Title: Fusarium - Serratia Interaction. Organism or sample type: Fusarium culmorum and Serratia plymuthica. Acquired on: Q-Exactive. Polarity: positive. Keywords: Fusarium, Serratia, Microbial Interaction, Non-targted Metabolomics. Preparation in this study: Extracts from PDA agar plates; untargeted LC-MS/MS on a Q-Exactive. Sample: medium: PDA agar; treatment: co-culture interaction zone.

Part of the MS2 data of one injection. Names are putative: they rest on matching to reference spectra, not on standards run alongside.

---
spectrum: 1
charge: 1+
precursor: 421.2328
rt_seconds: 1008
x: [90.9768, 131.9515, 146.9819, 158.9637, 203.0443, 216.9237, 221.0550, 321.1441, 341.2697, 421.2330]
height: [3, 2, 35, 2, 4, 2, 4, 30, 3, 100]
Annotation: Peaks explained: 321.1441 C12H27NaO6P+, 221.0550 C6H15NaO5P+, 203.0443 C6H13NaO4P+, 146.9819 C2H5NaO4P+. C18H39NaO7P+; most likely C18H39O7P as [M+Na]+. No structure assigned. Class: Organic phosphoric acids and derivatives. Estimated probability 0.98.
Structure candidates for C18H39O7P [M+Na]+, most likely first: Tri(butoxyethyl)phosphate, CCCCOCCOP(=O)(OCCOCCCC)OCCOCCCC: 17%; none of these: 83%

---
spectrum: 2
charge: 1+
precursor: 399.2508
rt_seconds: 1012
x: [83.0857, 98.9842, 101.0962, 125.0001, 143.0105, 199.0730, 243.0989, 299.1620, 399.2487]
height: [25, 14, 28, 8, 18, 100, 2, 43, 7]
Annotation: Main product ions: 299.1620 C12H28O6P+, 199.0730 C6H16O5P+. Tri(butoxyethyl)phosphate, C18H39O7P, [M+H]+, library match (level 2). SMILES CCCCOCCOP(=O)(OCCOCCCC)OCCOCCCC No standard was run, so an isomer is possible.

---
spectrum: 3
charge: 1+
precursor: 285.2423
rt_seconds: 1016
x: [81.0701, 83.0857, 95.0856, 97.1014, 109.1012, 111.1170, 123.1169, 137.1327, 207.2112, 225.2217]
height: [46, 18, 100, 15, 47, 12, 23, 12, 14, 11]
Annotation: Ion formula C17H33O3+; adduct and structure open. Estimated probability 1.00.

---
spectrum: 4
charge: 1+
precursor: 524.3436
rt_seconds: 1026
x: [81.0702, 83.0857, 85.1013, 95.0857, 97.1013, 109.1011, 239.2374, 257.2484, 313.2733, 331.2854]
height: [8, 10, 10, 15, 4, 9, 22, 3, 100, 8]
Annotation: Fragment formulas: 313.2733 C19H37O3+, 239.2374 C16H31O+, 109.1011 C8H13+, 95.0857 C7H11+, 85.1013 C6H13+, 83.0857 C6H11+. C25H50NO10+; most likely C25H46O10 as [M+NH4]+. No structure assigned. Class: Fatty Acyls. Estimated probability 0.98.
Structure candidates for C25H46O10 [M+NH4]+, most likely first: CCCCCCCCCCCCCCCC(=O)OCC(O)COC1OC(C(=O)O)C(O)C(O)C1O (in silico): 15%; CCCCCCCCCCCCCCCC(=O)OCC(CO)OC1OC(C(=O)O)C(O)C(O)C1O (in silico): 5%; none of these: 80%

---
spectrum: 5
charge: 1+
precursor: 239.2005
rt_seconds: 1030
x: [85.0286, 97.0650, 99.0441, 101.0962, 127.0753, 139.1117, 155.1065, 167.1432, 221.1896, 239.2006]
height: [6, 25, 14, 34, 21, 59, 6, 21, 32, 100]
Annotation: Fragment formulas: 221.1896 C15H25O+, 167.1432 C11H19O+, 139.1117 C9H15O+, 127.0753 C7H11O2+, 101.0962 C6H13O+, 97.0650 C6H9O+. Ion formula C15H27O2+; adduct and structure open. Estimated probability 1.00.

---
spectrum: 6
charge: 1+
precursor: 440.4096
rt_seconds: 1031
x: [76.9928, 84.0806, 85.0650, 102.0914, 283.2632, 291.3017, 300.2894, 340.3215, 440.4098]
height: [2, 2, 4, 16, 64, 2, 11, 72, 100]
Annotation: Fragments: 340.3215 C21H42NO2+, 283.2632 C18H35O2+, 102.0914 C5H12NO+. C27H54NO3+; most likely C27H53NO3 as [M+H]+. No structure assigned. Class: Fatty Acyls. Estimated probability 0.97.
Structure candidates for C27H53NO3 [M+H]+, most likely first: CCCCCCCCCCCCCCCC(=O)OCCN1C(C)(C)CC(O)CC1(C)C (in silico): 20%; none of these: 80%

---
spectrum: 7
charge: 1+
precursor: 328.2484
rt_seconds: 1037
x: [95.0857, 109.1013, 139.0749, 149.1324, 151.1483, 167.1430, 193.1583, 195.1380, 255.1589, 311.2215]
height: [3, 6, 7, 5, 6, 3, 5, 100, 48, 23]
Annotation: Main product ions: 311.2215 C18H31O4+, 255.1589 C14H23O4+, 195.1380 C12H19O2+, 139.0749 C8H11O2+. Ion formula C18H34NO4+; adduct and structure open. Estimated probability 0.99.

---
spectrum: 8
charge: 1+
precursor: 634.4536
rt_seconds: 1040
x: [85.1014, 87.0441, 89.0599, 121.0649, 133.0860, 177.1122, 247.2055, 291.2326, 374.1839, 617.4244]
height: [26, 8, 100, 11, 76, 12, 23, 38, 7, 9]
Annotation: Level 3: C33H60O10 | [M+NH4]+ | Nonoxynol-9 or isomer | CCCCCCCCCc1ccc(OCCOCCOCCOCCOCCOCCOCCOCCOCCO)cc1. (Benzenoids / Phenol ethers)

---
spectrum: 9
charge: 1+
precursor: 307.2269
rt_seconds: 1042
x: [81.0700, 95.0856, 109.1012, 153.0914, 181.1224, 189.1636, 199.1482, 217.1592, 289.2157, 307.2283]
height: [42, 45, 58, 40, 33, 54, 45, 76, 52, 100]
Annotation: Fragment formulas: 289.2157 C19H29O2+, 217.1592 C15H21O+, 189.1636 C14H21+, 109.1012 C8H13+, 95.0856 C7H11+, 81.0700 C6H9+. Ion formula C19H31O3+; adduct and structure open. Class: Prenol lipids. Estimated probability 1.00.

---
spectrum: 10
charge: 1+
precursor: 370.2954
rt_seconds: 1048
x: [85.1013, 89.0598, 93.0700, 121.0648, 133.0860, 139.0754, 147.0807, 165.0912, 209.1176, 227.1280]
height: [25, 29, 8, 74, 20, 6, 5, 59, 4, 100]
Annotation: Fragment formulas: 227.1280 C12H19O4+, 165.0912 C10H13O2+, 121.0648 C8H9O+, 85.1013 C6H13+. C21H40NO4+; most likely C21H36O4 as [M+NH4]+. No structure assigned. Class: Phenol ethers. Estimated probability 0.99.
Structure candidates for C21H36O4 [M+NH4]+, most likely first: CCCCCCC(C)(C)c1ccc(OCCOCCOCCO)cc1: 29%; none of these: 71%

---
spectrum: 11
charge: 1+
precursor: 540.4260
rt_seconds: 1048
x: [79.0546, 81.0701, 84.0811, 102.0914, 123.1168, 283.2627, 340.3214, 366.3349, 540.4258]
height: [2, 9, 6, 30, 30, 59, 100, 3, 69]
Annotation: Fragments: 340.3214 C21H42NO2+, 283.2627 C18H35O2+, 123.1168 C9H15+, 102.0914 C5H12NO+, 84.0811 C5H10N+, 81.0701 C6H9+. C31H58NO6+; most likely C31H57NO6 as [M+H]+. No structure assigned. Class: Fatty Acyls. Estimated probability 0.96.
Structure candidates for C31H57NO6 [M+H]+, most likely first: CCCCCCCCCCCCCCCC(=O)OCCN1C(C)(C)CC(OC(=O)CCC(=O)O)CC1(C)C (in silico): 23%; none of these: 77%

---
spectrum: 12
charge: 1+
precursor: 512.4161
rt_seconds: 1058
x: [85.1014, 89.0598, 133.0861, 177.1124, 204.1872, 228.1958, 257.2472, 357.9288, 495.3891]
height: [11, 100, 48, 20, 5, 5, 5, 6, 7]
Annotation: Fragments: 133.0861 C6H13O3+, 89.0598 C4H9O2+. C26H58NO8+; most likely C26H54O8 as [M+NH4]+. No structure assigned. Class: Organooxygen compounds. Estimated probability 0.97.
Structure candidates for C26H54O8 [M+NH4]+, most likely first: Dodecylheptaglycol, CCCCCCCCCCCCOCCOCCOCCOCCOCCOCCOCCO: 61%; none of these: 39%

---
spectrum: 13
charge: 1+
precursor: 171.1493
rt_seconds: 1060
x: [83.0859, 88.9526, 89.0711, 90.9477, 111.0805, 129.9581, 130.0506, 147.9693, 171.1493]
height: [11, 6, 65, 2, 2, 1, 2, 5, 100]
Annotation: Fragments: 89.0711 C3H9N2O+, 83.0859 C6H11+. C9H19N2O+; most likely C9H18N2O as [M+H]+. No structure assigned. Estimated probability 0.92.
Structure candidates for C9H18N2O [M+H]+, most likely first: 2-amino-N-cyclohexylpropanamide, CC(N)C(=O)NC1CCCCC1: 8%; 2-(methylamino)-N-(1-methylcyclopentyl)acetamide, CNCC(=O)NC1(C)CCCC1: 4%; 1-Cyclohexyl-3-ethylurea, CCNC(=O)NC1CCCCC1: 4%; none of these: 84%

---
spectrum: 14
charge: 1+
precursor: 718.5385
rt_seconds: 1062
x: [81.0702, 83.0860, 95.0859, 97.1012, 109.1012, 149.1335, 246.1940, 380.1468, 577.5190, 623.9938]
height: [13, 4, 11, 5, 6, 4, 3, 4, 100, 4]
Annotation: [M+H]+ of PE 34:1, C39H76NO8P (rule-based lipid annotation).

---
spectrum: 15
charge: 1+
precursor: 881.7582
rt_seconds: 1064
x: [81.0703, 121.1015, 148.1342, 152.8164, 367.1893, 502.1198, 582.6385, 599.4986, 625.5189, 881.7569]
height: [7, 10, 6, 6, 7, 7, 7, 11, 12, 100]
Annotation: Ion formula probably C55H102NaO6+.

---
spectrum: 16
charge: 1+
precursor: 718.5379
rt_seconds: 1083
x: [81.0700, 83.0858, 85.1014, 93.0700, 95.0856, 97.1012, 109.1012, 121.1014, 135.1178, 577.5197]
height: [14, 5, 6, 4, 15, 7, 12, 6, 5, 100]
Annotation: Fragment formulas: 577.5197 C37H69O4+, 109.1012 C8H13+, 95.0856 C7H11+, 81.0700 C6H9+. Fragments are those of a phosphatidylethanolamine. Mass fits PE 34:1, C39H76NO8P, as [M+H]+. Only the total of carbons and double bonds is known.

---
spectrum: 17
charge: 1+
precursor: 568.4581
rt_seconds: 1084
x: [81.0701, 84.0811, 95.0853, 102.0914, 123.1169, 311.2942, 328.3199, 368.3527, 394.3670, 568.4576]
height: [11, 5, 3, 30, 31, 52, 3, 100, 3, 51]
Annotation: Fragments: 368.3527 C23H46NO2+, 311.2942 C20H39O2+, 123.1169 C9H15+. Ion formula C33H62NO6+; adduct and structure open. Class: Fatty Acyls. Estimated probability 0.99.

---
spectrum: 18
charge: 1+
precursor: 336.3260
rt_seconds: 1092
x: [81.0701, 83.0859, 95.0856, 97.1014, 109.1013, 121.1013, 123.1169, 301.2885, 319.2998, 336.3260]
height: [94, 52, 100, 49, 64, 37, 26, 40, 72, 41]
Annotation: C22H42NO+; most likely C22H41NO as [M+H]+. No structure assigned. Estimated probability 0.95.

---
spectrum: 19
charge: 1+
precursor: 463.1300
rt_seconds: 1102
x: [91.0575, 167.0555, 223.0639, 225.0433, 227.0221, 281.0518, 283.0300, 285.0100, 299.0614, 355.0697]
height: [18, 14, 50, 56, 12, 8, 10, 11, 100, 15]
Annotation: Fragment formulas: 281.0518 C16H7F2N2O+, 91.0575 C4H11S+. Ion formula C23H22F3N2O3S+; adduct and structure open. Estimated probability 0.92.

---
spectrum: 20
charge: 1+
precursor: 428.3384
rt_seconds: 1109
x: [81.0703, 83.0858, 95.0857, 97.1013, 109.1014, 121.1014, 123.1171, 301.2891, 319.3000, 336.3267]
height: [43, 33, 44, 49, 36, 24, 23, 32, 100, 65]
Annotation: Main product ions: 336.3267 C22H42NO+, 319.3000 C22H39O+. Ion formula C24H46NO5+; adduct and structure open. Estimated probability 0.96.

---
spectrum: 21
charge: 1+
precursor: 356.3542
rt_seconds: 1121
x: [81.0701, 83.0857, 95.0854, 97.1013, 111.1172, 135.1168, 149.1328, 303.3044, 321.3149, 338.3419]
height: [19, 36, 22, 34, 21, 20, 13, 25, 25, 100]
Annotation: Assigned ions: 338.3419 C22H44NO+, 321.3149 C22H41O+, 303.3044 C22H39+, 97.1013 C7H13+, 95.0854 C7H11+, 83.0857 C6H11+. Ion formula C22H46NO2+; adduct and structure open. Class: Fatty Acyls. Estimated probability 1.00.

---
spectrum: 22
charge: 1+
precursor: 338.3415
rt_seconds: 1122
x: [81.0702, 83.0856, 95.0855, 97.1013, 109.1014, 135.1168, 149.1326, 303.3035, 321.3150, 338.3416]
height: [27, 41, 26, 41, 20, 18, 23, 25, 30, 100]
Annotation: Main product ions: 321.3150 C22H41O+, 97.1013 C7H13+, 83.0856 C6H11+. Ion formula C22H44NO+; adduct and structure open. Estimated probability 1.00.

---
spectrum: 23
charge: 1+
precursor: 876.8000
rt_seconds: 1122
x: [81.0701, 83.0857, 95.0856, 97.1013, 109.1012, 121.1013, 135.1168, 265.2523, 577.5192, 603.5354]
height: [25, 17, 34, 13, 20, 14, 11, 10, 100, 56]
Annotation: Main product ions: 603.5354 C39H71O4+, 577.5192 C37H69O4+. triacylglycerol; TG 52:2; C55H102O6; [M+NH4]+. Sum composition; the individual chains are not resolved.

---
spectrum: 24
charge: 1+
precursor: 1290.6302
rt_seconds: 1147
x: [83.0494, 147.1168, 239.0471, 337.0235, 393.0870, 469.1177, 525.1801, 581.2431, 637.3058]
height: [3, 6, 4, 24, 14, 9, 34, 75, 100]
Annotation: No confident match or formula.

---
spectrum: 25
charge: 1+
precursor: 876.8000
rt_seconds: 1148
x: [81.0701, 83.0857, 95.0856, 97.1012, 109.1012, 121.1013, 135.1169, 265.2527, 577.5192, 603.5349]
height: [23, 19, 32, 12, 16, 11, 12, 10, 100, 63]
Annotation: Assigned ions: 603.5349 C39H71O4+, 577.5192 C37H69O4+, 95.0856 C7H11+. Lipid: TG 52:2 (C55H102O6, [M+NH4]+). Only the total of carbons and double bonds is known.

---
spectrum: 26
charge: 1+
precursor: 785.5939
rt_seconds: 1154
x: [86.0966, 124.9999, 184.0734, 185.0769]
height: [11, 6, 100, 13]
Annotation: Unknown.

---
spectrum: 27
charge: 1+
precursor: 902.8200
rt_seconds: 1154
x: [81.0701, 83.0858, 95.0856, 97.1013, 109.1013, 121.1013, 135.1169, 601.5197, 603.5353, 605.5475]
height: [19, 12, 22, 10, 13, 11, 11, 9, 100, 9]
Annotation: Level 3: TG 54:3 | C57H104O6 | [M+NH4]+.

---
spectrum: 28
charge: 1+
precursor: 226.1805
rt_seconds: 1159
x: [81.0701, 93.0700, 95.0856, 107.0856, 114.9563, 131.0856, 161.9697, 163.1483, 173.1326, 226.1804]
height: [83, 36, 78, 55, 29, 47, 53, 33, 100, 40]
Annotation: Peaks explained: 173.1326 C13H17+, 81.0701 C6H9+. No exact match. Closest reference: Brassylic acid, O=C(O)CCCCCCCCCCCC(=O)O ([M+H-H2O]+ 227.1642), shifted by -0.9840 (+HN -O). Ion formula C13H24NO2+. The link is tentative.

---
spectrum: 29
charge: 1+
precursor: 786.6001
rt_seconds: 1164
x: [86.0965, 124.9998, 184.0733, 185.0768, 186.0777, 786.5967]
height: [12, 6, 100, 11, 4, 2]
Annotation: Assigned ions: 184.0733 C5H15NO4P+, 124.9998 C2H6O4P+, 86.0965 C5H12N+. [M+H]+ of PC 36:2, C44H84NO8P (rule-based lipid annotation). Only the total of carbons and double bonds is known.

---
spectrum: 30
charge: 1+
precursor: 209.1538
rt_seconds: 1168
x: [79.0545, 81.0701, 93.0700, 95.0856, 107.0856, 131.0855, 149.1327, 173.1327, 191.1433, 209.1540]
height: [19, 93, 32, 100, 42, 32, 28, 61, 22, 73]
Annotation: Fragments: 95.0856 C7H11+, 81.0701 C6H9+. Ion formula C13H21O2+; adduct and structure open. Estimated probability 1.00.

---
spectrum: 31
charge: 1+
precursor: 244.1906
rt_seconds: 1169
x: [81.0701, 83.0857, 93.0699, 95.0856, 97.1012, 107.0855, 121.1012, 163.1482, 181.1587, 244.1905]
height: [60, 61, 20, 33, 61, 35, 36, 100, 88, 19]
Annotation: Fragment formulas: 181.1587 C12H21O+, 163.1482 C12H19+, 97.1012 C7H13+, 83.0857 C6H11+. Ion formula C13H26NO3+; adduct and structure open. Estimated probability 1.00.

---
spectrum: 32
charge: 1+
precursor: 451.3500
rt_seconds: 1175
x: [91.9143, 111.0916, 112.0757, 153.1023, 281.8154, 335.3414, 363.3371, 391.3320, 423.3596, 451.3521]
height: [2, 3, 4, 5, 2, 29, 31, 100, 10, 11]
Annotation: Fragment formulas: 391.3320 C24H43N2O2+, 363.3371 C23H43N2O+, 335.3414 C22H43N2+. Ion formula C26H47N2O4+; adduct and structure open. Class: Carboxylic acids and derivatives. Estimated probability 0.95.

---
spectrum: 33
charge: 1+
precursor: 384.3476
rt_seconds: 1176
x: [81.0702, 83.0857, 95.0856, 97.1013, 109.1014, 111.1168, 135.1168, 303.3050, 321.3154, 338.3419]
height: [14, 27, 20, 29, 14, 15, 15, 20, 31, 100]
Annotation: Fragment formulas: 338.3419 C22H44NO+, 321.3154 C22H41O+, 97.1013 C7H13+, 83.0857 C6H11+. C23H46NO3+; most likely C23H45NO3 as [M+H]+. No structure assigned. Estimated probability 0.98.
Structure candidates for C23H45NO3 [M+H]+, most likely first: 23-amino-23-oxotricosanoic acid, NC(=O)CCCCCCCCCCCCCCCCCCCCCC(=O)O: 14%; none of these: 86%

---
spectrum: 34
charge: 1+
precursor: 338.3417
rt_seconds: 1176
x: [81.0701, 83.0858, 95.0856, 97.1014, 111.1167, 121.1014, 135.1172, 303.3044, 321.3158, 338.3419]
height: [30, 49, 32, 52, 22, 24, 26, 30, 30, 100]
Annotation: Ion formula C22H44NO+; adduct and structure open. Estimated probability 1.00.

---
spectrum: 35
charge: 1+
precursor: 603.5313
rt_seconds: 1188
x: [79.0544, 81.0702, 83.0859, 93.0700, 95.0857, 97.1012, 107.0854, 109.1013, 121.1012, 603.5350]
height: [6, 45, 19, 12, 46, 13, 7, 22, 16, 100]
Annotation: Main product ions: 109.1013 C8H13+, 95.0857 C7H11+, 81.0702 C6H9+. C39H71O4+; most likely C39H72O5 as [M+H-H2O]+. No structure assigned. Class: Glycerolipids. Estimated probability 0.97.

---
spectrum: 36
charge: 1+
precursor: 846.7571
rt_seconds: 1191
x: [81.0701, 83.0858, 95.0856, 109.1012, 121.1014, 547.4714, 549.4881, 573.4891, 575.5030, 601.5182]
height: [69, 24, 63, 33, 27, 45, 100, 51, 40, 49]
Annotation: Fragment formulas: 549.4881 C35H65O4+, 95.0856 C7H11+, 81.0701 C6H9+. [M+NH4]+ of TG 50:3, C53H96O6 (rule-based lipid annotation). Sum composition; the individual chains are not resolved.

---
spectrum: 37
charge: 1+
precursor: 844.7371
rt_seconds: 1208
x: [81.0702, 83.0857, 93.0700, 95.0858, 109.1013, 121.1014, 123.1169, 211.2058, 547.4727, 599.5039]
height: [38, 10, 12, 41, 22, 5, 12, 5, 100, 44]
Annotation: Assigned ions: 599.5039 C39H67O4+, 547.4727 C35H63O4+. triacylglycerol; TG 50:4; C53H94O6; [M+NH4]+.

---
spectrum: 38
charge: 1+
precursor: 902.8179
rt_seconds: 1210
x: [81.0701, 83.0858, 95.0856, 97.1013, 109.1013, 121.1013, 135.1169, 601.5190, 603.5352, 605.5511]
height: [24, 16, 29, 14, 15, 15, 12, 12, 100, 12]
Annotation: Fragment formulas: 603.5352 C39H71O4+, 95.0856 C7H11+, 81.0701 C6H9+. [M+NH4]+ of TG 54:3, C57H104O6 (rule-based lipid annotation). Sum composition; the individual chains are not resolved.
